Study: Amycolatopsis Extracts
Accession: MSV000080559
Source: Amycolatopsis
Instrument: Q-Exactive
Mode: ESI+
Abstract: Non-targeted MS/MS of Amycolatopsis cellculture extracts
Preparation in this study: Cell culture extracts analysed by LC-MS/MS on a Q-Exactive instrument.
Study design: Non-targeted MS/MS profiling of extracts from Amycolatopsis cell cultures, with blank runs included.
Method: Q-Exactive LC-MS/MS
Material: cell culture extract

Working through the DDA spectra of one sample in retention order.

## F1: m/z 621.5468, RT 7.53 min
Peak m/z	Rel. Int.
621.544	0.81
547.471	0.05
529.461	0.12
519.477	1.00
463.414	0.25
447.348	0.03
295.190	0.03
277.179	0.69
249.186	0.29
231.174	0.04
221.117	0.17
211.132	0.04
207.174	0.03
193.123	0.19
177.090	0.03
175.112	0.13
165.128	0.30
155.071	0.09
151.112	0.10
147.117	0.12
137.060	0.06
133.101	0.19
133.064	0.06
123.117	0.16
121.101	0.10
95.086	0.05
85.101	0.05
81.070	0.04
Composition C39H73O5+; not identified further. This ion alone may not settle the call.
Fragment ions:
- 81.070 C6H9+
- 85.101 C6H13+
- 95.086 C7H11+
- 121.101 C9H13+
- 123.117 C9H15+
- 133.064 C9H9O+
- 133.101 C10H13+
- 137.060 C8H9O2+
- 147.117 C11H15+
- 151.112 C10H15O+
- 155.071 C8H11O3+
- 165.128 C11H17O+
- 175.112 C12H15O+
- 193.123 C12H17O2+
- 221.117 C13H17O3+
- 231.174 C16H23O+
- 249.186 C16H25O2+
- 277.179 C17H25O3+
- 463.414 C30H55O3+
- 519.477 C34H63O3+
- 547.471 C35H63O4+ (loss of C4H10O)
- 621.544 precursor

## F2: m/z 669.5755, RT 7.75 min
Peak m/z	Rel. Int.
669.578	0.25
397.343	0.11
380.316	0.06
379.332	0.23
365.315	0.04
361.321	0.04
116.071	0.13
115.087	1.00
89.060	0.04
C39H77N2O6+; most likely C39H76N2O6 as [M+H]+. No structure assigned. Likely class: Carboxylic acids and derivatives.
Chance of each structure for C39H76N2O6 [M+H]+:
- CCCCCCCCCCCCCCCC(CC(=O)NC(CCCN)C(=O)O)OC(=O)CC(O)CCCCCCCCCCCCC (in silico) 0.06
- CC(C)CCCCCCCCCCCC(O)CC(=O)OC(CCCCCCCCCCCC(C)C)CC(=O)NC(CCCN)C(=O)O (in silico) 0.04
- other 0.90
Fragment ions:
- 115.087 C5H11N2O+
- 116.071 C5H10NO2+
- 361.321 C23H41N2O+
- 379.332 C23H43N2O2+
- 380.316 C23H42NO3+
- 397.343 C23H45N2O3+
- 669.578 precursor

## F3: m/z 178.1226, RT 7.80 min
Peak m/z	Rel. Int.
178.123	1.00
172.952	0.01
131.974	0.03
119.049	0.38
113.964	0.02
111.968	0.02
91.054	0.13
Composition C11H16NO+; not identified further.
Chance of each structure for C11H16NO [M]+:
- trimethyl(phenacyl)azanium, C[N+](C)(C)CC(=O)c1ccccc1 0.31
- other 0.69
Fragment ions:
- 91.054 C7H7+ (loss of C4H9NO)
- 119.049 C8H7O+ (loss of C3H9N)
- 178.123 precursor

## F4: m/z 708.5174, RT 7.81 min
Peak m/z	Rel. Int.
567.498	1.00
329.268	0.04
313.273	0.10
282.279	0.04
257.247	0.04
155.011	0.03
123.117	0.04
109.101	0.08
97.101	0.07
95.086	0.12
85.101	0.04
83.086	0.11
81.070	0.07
Composition C37H75NO9P+; not identified further. Likely class: Glycerophospholipids.
Fragment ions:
- 81.070 C6H9+
- 83.086 C6H11+
- 95.086 C7H11+
- 97.101 C7H13+
- 109.101 C8H13+
- 313.273 C19H37O3+
- 567.498 C35H67O5+

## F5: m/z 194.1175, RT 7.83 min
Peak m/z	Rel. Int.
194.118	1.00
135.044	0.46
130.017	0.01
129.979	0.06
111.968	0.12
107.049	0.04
Composition C11H16NO2+; not identified further.
Chance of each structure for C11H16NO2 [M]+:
- (4-carboxyphenyl)methyl-trimethylazanium, C[N+](C)(C)Cc1ccc(C(=O)O)cc1 0.37
- other 0.63
Fragment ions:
- 107.049 C7H7O+ (loss of C4H9NO)
- 135.044 C8H7O2+ (loss of C3H9N)
- 194.118 precursor

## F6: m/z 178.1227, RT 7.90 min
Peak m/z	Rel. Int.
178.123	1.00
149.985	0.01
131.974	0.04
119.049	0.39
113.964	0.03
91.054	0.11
Composition C11H16NO+; not identified further.
Chance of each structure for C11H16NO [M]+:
- [(E)-2-(4-hydroxyphenyl)ethenyl]-trimethylazanium, C[N+](C)(C)C=Cc1ccc(O)cc1 0.12
- trimethyl(phenacyl)azanium, C[N+](C)(C)CC(=O)c1ccccc1 0.10
- trimethyl-(4-methylbenzoyl)azanium, Cc1ccc(C(=O)[N+](C)(C)C)cc1 0.06
- (2-formylphenyl)methyl-trimethylazanium, C[N+](C)(C)Cc1ccccc1C=O 0.05
- other 0.67
Fragment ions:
- 91.054 C7H7+ (loss of C4H9NO)
- 119.049 C8H7O+ (loss of C3H9N)
- 178.123 precursor

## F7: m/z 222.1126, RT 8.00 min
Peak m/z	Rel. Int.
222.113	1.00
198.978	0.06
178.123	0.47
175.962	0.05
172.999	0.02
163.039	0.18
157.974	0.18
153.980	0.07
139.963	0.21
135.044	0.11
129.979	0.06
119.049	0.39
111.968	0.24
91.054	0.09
Composition C12H16NO3+; not identified further.
Fragment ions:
- 91.054 C7H7+
- 119.049 C8H7O+
- 135.044 C8H7O2+ (loss of C4H9NO)
- 163.039 C9H7O3+ (loss of C3H9N)
- 178.123 C11H16NO+ (loss of CO2)
- 222.113 precursor

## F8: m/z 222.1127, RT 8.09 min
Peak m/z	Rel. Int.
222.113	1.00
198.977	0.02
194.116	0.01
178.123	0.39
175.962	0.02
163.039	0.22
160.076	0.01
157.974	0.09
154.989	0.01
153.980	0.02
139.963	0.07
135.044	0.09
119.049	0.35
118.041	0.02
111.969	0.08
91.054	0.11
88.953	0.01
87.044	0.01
Composition C12H16NO3+; not identified further.
Fragment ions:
- 91.054 C7H7+
- 119.049 C8H7O+
- 135.044 C8H7O2+ (loss of C4H9NO)
- 163.039 C9H7O3+ (loss of C3H9N)
- 178.123 C11H16NO+ (loss of CO2)
- 222.113 precursor

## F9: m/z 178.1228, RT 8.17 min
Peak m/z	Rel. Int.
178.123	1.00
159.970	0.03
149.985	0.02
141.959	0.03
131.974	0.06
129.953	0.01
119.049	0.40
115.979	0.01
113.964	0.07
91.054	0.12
Composition C11H16NO+; not identified further.
Chance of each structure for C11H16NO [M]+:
- [(E)-2-(4-hydroxyphenyl)ethenyl]-trimethylazanium, C[N+](C)(C)C=Cc1ccc(O)cc1 0.12
- trimethyl(phenacyl)azanium, C[N+](C)(C)CC(=O)c1ccccc1 0.10
- trimethyl-(4-methylbenzoyl)azanium, Cc1ccc(C(=O)[N+](C)(C)C)cc1 0.06
- (2-formylphenyl)methyl-trimethylazanium, C[N+](C)(C)Cc1ccccc1C=O 0.05
- other 0.67
Fragment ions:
- 91.054 C7H7+ (loss of C4H9NO)
- 119.049 C8H7O+ (loss of C3H9N)
- 178.123 precursor

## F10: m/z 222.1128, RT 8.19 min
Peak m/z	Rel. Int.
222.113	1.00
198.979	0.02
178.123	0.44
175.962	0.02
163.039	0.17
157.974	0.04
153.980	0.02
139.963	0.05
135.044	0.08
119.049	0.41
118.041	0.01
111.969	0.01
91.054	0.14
Composition C12H16NO3+; not identified further.
Fragment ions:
- 91.054 C7H7+
- 119.049 C8H7O+
- 135.044 C8H7O2+ (loss of C4H9NO)
- 163.039 C9H7O3+ (loss of C3H9N)
- 178.123 C11H16NO+ (loss of CO2)
- 222.113 precursor

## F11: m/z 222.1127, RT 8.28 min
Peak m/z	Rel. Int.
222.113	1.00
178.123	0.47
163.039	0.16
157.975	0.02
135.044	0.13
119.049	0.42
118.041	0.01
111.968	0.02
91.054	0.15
Composition C12H16NO3+; not identified further.
Fragment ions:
- 91.054 C7H7+
- 119.049 C8H7O+
- 135.044 C8H7O2+ (loss of C4H9NO)
- 163.039 C9H7O3+ (loss of C3H9N)
- 178.123 C11H16NO+ (loss of CO2)
- 222.113 precursor

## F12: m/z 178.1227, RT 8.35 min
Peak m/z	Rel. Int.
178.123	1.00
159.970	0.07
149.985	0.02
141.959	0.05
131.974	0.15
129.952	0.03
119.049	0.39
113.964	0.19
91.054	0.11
Composition C11H16NO+; not identified further.
Chance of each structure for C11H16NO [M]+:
- (2-formylphenyl)methyl-trimethylazanium, C[N+](C)(C)Cc1ccccc1C=O 0.23
- trimethyl(phenacyl)azanium, C[N+](C)(C)CC(=O)c1ccccc1 0.12
- (4-formylphenyl)methyl-trimethylazanium, C[N+](C)(C)Cc1ccc(C=O)cc1 0.09
- trimethyl-(4-methylbenzoyl)azanium, Cc1ccc(C(=O)[N+](C)(C)C)cc1 0.04
- (3-formylphenyl)methyl-trimethylazanium, C[N+](C)(C)Cc1cccc(C=O)c1 0.03
- other 0.49
Fragment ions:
- 91.054 C7H7+ (loss of C4H9NO)
- 119.049 C8H7O+ (loss of C3H9N)
- 178.123 precursor

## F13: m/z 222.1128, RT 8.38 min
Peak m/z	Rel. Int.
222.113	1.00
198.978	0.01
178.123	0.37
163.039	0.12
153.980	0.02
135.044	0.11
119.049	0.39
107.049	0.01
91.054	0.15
Composition C12H16NO3+; not identified further.
Fragment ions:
- 91.054 C7H7+
- 119.049 C8H7O+
- 135.044 C8H7O2+ (loss of C4H9NO)
- 163.039 C9H7O3+ (loss of C3H9N)
- 178.123 C11H16NO+ (loss of CO2)
- 222.113 precursor

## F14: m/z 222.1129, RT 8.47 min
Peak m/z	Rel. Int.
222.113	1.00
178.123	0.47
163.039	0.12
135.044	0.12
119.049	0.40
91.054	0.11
Composition C12H16NO3+; not identified further.
Fragment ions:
- 91.054 C7H7+
- 119.049 C8H7O+
- 135.044 C8H7O2+ (loss of C4H9NO)
- 163.039 C9H7O3+ (loss of C3H9N)
- 178.123 C11H16NO+ (loss of CO2)
- 222.113 precursor

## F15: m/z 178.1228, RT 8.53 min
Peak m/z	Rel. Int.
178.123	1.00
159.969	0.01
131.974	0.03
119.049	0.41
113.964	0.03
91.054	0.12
Composition C11H16NO+; not identified further.
Chance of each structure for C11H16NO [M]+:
- trimethyl(phenacyl)azanium, C[N+](C)(C)CC(=O)c1ccccc1 0.15
- other 0.85
Fragment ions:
- 91.054 C7H7+ (loss of C4H9NO)
- 119.049 C8H7O+ (loss of C3H9N)
- 178.123 precursor

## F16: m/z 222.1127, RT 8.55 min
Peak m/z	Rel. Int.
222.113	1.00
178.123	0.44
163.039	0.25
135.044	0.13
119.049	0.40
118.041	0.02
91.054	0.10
Composition C12H16NO3+; not identified further.
Fragment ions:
- 91.054 C7H7+
- 119.049 C8H7O+
- 135.044 C8H7O2+ (loss of C4H9NO)
- 163.039 C9H7O3+ (loss of C3H9N)
- 178.123 C11H16NO+ (loss of CO2)
- 222.113 precursor

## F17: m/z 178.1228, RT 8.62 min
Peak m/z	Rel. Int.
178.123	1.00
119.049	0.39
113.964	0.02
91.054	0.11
Composition C11H16NO+; not identified further.
Chance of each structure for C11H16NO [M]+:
- trimethyl(phenacyl)azanium, C[N+](C)(C)CC(=O)c1ccccc1 0.14
- (2-formylphenyl)methyl-trimethylazanium, C[N+](C)(C)Cc1ccccc1C=O 0.09
- trimethyl-(4-methylbenzoyl)azanium, Cc1ccc(C(=O)[N+](C)(C)C)cc1 0.07
- [(E)-2-(4-hydroxyphenyl)ethenyl]-trimethylazanium, C[N+](C)(C)C=Cc1ccc(O)cc1 0.06
- other 0.64
Fragment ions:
- 91.054 C7H7+ (loss of C4H9NO)
- 119.049 C8H7O+ (loss of C3H9N)
- 178.123 precursor

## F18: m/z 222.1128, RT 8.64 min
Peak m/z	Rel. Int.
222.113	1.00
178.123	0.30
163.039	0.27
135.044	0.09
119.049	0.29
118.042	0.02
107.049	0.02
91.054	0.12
Composition C12H16NO3+; not identified further.
Fragment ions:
- 91.054 C7H7+
- 107.049 C7H7O+
- 119.049 C8H7O+
- 135.044 C8H7O2+ (loss of C4H9NO)
- 163.039 C9H7O3+ (loss of C3H9N)
- 178.123 C11H16NO+ (loss of CO2)
- 222.113 precursor

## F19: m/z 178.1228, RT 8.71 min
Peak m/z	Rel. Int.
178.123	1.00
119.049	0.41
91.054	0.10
Composition C11H16NO+; not identified further.
Chance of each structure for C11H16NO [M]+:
- trimethyl(phenacyl)azanium, C[N+](C)(C)CC(=O)c1ccccc1 0.15
- other 0.85
Fragment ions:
- 91.054 C7H7+ (loss of C4H9NO)
- 119.049 C8H7O+ (loss of C3H9N)
- 178.123 precursor

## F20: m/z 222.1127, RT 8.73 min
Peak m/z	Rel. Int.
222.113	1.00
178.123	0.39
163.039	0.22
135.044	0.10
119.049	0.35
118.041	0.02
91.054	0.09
Composition C12H16NO3+; not identified further.
Fragment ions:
- 91.054 C7H7+
- 119.049 C8H7O+
- 135.044 C8H7O2+ (loss of C4H9NO)
- 163.039 C9H7O3+ (loss of C3H9N)
- 178.123 C11H16NO+ (loss of CO2)
- 222.113 precursor

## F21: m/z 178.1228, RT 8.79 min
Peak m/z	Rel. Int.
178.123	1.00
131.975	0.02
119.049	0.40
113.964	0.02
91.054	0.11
Composition C11H16NO+; not identified further.
Chance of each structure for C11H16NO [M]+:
- trimethyl(phenacyl)azanium, C[N+](C)(C)CC(=O)c1ccccc1 0.15
- other 0.85
Fragment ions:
- 91.054 C7H7+ (loss of C4H9NO)
- 119.049 C8H7O+ (loss of C3H9N)
- 178.123 precursor

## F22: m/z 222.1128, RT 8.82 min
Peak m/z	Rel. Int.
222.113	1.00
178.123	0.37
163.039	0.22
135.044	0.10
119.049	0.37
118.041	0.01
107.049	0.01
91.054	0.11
Composition C12H16NO3+; not identified further.
Fragment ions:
- 91.054 C7H7+
- 119.049 C8H7O+
- 135.044 C8H7O2+ (loss of C4H9NO)
- 163.039 C9H7O3+ (loss of C3H9N)
- 178.123 C11H16NO+ (loss of CO2)
- 222.113 precursor
